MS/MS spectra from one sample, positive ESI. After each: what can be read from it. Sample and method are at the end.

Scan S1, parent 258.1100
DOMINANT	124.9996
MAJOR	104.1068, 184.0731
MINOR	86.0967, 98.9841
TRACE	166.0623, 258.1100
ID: Glycero-3-phosphocholine, C8H20NO6P, [M+H]+, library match (level 2). SMILES C[N+](C)(C)CCOP(=O)([O-])OCC(O)CO. Belongs to Lipids and lipid-like molecules > Glycerophospholipids. Elutes at 0.3 min.

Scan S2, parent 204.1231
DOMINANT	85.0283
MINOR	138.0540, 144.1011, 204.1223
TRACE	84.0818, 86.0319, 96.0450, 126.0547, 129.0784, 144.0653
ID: Ion formula C9H18NO4+; adduct and structure open. Elutes at 0.3 min.

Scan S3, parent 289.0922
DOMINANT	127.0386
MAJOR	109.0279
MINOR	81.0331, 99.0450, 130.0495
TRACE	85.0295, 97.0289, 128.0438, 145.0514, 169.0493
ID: Ion formula C12H17O8+; adduct and structure open. Elutes at 0.4 min.

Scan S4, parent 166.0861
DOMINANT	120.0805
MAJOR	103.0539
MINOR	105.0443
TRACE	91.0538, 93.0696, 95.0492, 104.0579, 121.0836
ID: Phenylalanine, C9H11NO2, [M+H]+, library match (level 2). SMILES NC(Cc1ccccc1)C(=O)O. (Organic acids and derivatives > Carboxylic acids and derivatives). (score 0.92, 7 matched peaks). Elutes at 0.5 min.

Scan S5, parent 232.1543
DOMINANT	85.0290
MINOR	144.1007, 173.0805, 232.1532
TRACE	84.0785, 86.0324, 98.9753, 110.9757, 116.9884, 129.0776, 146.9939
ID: Fragments are those of a acylcarnitine. Mass fits CAR 4:0, C11H21NO4, as [M+H]+. Elutes at 0.6 min.

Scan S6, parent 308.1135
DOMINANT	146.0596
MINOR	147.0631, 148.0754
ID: Ion C15H18NO6+, likely [M+H]+ of C15H17NO6; structure open. Elutes at 0.7 min.

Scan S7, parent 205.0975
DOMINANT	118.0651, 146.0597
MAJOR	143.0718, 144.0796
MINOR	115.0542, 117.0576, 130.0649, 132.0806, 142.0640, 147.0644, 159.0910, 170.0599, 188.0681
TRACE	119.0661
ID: Tryptophan, C11H12N2O2, [M+H]+, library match (level 2). SMILES NC(Cc1c[nH]c2ccccc12)C(=O)O. Class: Indoles and derivatives. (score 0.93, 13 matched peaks). Elutes at 0.9 min.

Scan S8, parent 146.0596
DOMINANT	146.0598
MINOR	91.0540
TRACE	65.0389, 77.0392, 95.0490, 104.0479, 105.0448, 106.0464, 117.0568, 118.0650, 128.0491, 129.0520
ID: Ion formula C9H8NO+; adduct and structure open. Likely class: Quinolines and derivatives. Elutes at 1.1 min.

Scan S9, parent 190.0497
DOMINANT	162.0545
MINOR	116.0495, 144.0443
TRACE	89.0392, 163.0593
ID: Kynurenic acid, C10H7NO3, [M+H]+, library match (level 2). SMILES OC(=O)c1cc(=O)c2ccccc2[nH]1. Belongs to Organoheterocyclic compounds / Quinolines and derivatives. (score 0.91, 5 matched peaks). Elutes at 1.3 min.

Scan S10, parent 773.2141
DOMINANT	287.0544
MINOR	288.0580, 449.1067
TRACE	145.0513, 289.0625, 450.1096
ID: Ion formula C33H41O21+; adduct and structure open. Likely class: Flavonoids. Elutes at 3.0 min.

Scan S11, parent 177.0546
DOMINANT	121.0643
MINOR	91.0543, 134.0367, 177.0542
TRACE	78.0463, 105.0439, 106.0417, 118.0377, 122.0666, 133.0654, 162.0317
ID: Putatively herniarin (C10H8O3, [M+H]+): c1cc2ccc(OC)cc2oc1=O. Compound class: Phenylpropanoids and polyketides / Coumarins and derivatives. Elutes at 3.0 min.

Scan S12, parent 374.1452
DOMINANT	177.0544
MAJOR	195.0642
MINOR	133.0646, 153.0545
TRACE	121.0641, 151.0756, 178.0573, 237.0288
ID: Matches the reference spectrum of 3-[4-methoxy-2-[(2S,3R,4S,5S,6R)-3,4,5-trihydroxy-6-(hydroxymethyl)oxan-2-yl]oxyphenyl]prop-2-enoic acid. Formula C16H20O9, ion [M+NH4]+, structure COc1ccc(C=CC(=O)O)c(OC2OC(CO)C(O)C(O)C2O)c1. Stereochemistry is not determined. Belongs to Organic oxygen compounds / Organooxygen compounds. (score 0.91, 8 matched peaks). Elutes at 3.1 min.

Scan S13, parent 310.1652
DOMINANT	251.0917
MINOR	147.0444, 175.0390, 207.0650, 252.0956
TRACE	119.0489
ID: Level 2: Sinapine | C16H24NO5 | [M]+ | COc1cc(C=CC(=O)OCC[N+](C)(C)C)cc(OC)c1O. Compound class: Phenylpropanoids and polyketides > Cinnamic acids and derivatives. Elutes at 3.1 min.

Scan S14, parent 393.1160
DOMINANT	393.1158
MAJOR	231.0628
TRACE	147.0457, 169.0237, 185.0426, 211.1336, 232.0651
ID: Ion formula C17H22NaO9+; adduct and structure open. Elutes at 3.2 min.

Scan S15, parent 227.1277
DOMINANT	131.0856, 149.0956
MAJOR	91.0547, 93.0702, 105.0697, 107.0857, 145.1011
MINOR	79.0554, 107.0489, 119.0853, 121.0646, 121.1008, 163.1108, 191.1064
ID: Putatively 12-hydroxyjasmonic acid (C12H18O4, [M+H]+): O=C(O)CC1CCC(=O)C1CC=CCCO. Compound class: Lipids and lipid-like molecules / Fatty Acyls. Elutes at 3.2 min.

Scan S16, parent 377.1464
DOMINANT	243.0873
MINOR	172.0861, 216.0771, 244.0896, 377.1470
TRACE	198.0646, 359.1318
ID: [M+H]+ of C17H20N4O6: Riboflavin, Cc1cc2nc3c(=O)[nH]c(=O)nc-3n(CC(O)C(O)C(O)CO)c2cc1C. Likely class: Pteridines and derivatives. Elutes at 3.3 min.
Structure candidates for C17H20N4O6 [M+H]+, most likely first: 0.95 Riboflavin, Cc1cc2nc3c(=O)[nH]c(=O)nc-3n(CC(O)C(O)C(O)CO)c2cc1C; 0.05 none of these

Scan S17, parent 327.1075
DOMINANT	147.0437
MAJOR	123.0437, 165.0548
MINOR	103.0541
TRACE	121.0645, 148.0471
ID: C15H18O8, [M+H]+: 3-[2-[(2S,3R,4S,5S,6R)-3,4,5-trihydroxy-6-(hydroxymethyl)oxan-2-yl]oxyphenyl]prop-2-enoic acid or an isomer (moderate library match). C(=O)(O)C=Cc1ccccc1OC1OC(CO)C(O)C(O)C1O Ambiguous: 3-[4-[(2S,3R,4S,5S,6R)-3,4,5-trihydroxy-6-(hydroxymethyl)oxan-2-yl]oxyphenyl]prop-2-enoic acid (O=C(O)C=Cc1ccc(OC2OC(CO)C(O)C(O)C2O)cc1) fits too. (Organic oxygen compounds > Organooxygen compounds). Elutes at 3.3 min.

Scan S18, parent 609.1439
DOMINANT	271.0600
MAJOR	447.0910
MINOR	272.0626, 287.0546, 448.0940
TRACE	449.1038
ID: Ion C27H29O16+, likely [M+H]+ of C27H28O16; structure open. Likely class: Flavonoids. Elutes at 3.5 min.
Structure candidates for C27H28O16 [M+H]+, most likely first: 0.10 O=C(O)C1OC(Oc2cc(O)c3c(=O)cc(-c4ccc(OC5OC(CO)C(O)C(O)C5O)cc4)oc3c2)C(O)C(O)C1O (in silico); 0.06 O=C(O)C1OC(Oc2ccc(-c3cc(=O)c4c(O)cc(OC5OC(CO)C(O)C(O)C5O)cc4o3)cc2)C(O)C(O)C1O (in silico); 0.84 none of these

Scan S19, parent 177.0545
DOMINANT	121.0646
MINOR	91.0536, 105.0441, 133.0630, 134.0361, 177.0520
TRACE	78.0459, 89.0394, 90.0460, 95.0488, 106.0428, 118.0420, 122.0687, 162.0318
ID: C10H8O3, seen as [M+H]+. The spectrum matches herniarin, O(C)c1ccc2ccc(=O)oc2c1 (MSI level 2). Compound class: Coumarins and derivatives. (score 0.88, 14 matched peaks). Elutes at 3.6 min.

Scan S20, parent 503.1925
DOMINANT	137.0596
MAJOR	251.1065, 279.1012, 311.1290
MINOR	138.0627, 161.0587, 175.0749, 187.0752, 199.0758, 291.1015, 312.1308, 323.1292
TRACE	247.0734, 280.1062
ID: Neutral formula C26H32O11 ([M+H-H2O]+); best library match Dehydrodiconiferyl alcohol 4-O-beta-D-glucopyranoside, SMILES C1(CO)c2cc(C=CCO)cc(OC)c2OC1c1ccc(OC2OC(CO)C(O)C(O)C2O)c(OC)c1. Regioisomers cannot be ruled out by MS2. Compound class: Phenylpropanoids and polyketides > 2-arylbenzofuran flavonoids. Elutes at 3.8 min.

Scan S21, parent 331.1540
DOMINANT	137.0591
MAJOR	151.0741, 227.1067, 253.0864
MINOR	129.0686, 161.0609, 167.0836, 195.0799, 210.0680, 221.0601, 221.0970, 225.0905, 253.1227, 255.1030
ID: Ion C19H23O5+, likely [M+H]+ of C19H22O5; structure open. Elutes at 3.8 min.

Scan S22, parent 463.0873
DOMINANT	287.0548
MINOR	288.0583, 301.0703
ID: Ion formula C21H19O12+; adduct and structure open. Likely class: Flavonoids. Elutes at 3.9 min.
Structure candidates, most likely first: 0.10 O=C(O)C1OC(Oc2cc3c(O)cc(O)cc3[o+]c2-c2ccc(O)c(O)c2)C(O)C(O)C1O as [M]+; 0.05 O=C(O)C1OC(Oc2cc(O)c3cc(O)c(-c4ccc(O)c(O)c4)[o+]c3c2)C(O)C(O)C1O as [M]+; 0.04 Luteolin 7-glucuronide, O=C(O)C1OC(Oc2cc(O)c3c(=O)cc(-c4ccc(O)c(O)c4)oc3c2)C(O)C(O)C1O as [M+H]+; 0.81 none of these

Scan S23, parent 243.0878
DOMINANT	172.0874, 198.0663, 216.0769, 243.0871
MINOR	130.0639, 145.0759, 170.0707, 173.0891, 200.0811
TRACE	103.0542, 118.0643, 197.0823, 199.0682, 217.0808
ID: [M+H]+, C12H10N4O2, Cc1cc2nc3nc(O)nc(O)c3nc2cc1C, lumichrome [level 2]. Belongs to Pteridines and derivatives. Elutes at 4.0 min.

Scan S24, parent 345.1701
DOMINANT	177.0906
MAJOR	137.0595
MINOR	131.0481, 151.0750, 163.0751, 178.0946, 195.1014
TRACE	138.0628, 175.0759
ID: Ion C20H25O5+, likely [M+H]+ of C20H24O5; structure open. Elutes at 4.0 min.

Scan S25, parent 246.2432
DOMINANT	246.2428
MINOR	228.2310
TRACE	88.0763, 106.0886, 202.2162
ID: Ion formula C14H32NO2+; adduct and structure open. Elutes at 5.1 min.
Structure candidates, most likely first: 0.16 2-[decyl(2-hydroxyethyl)amino]ethanol, CCCCCCCCCCN(CCO)CCO as [M+H]+; 0.06 Myristic acid, CCCCCCCCCCCCCC(=O)O as [M+NH4]+; 0.78 none of these

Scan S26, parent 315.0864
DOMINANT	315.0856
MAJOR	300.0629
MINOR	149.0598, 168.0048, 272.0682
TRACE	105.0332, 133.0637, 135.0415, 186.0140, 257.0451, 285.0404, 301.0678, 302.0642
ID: Level 3: C17H14O6 | [M+H]+ | Pectolinarigenin or isomer | COc1ccc(-c2cc(=O)c3c(O)c(OC)c(O)cc3o2)cc1 Could also be Velutin (COc1cc(O)c2c(=O)cc(-c3ccc(O)c(OC)c3)oc2c1). Class: Flavonoids. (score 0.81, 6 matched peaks). Elutes at 5.6 min.

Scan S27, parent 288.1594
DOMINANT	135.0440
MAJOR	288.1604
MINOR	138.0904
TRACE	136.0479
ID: Piperanine, C17H21NO3, [M+H]+, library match (level 2). SMILES O1COc2ccc(CCC=CC(=O)N3CCCCC3)cc21. (Organoheterocyclic compounds / Benzodioxoles). Elutes at 6.0 min.

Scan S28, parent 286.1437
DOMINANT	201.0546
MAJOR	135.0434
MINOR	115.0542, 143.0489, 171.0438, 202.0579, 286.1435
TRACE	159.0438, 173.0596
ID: Piperine, C17H19NO3, [M+H]+, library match (level 2). SMILES O=C(C=CC=Cc1ccc2c(c1)OCO2)N1CCCCC1. Class: Alkaloids and derivatives. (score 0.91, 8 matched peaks). Elutes at 6.0 min.

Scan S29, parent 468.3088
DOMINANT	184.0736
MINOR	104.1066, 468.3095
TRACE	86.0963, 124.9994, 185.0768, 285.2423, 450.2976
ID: Level 3: LPC 14:0 | C22H46NO7P | [M+H]+. Elutes at 6.4 min.

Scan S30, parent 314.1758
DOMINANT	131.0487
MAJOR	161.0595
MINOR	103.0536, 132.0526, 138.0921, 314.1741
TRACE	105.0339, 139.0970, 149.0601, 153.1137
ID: Ion formula C19H24NO3+; adduct and structure open. Likely class: Benzodioxoles. Elutes at 6.5 min.

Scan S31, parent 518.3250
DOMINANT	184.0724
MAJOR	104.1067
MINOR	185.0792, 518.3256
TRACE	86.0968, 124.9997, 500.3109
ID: lysophosphatidylcholine; LPC 18:3; C26H48NO7P; [M+H]+. Elutes at 6.5 min.

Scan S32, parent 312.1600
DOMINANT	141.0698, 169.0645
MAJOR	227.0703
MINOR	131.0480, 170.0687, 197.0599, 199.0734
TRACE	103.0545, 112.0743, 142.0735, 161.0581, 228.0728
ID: Ion formula C19H22NO3+; adduct and structure open. Likely class: Benzodioxoles. Elutes at 6.6 min.

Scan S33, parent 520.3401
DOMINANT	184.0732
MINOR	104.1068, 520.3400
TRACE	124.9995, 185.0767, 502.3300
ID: Level 3: LPC 18:2 | C26H50NO7P | [M+H]+. Elutes at 6.8 min.

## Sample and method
Source given for the study: food metagenome
MS platform: maXis
Material: food and beverage
Extract: ethanol
Method: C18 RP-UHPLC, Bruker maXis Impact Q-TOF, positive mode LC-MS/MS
Title: Global Foodomics dataset 3500
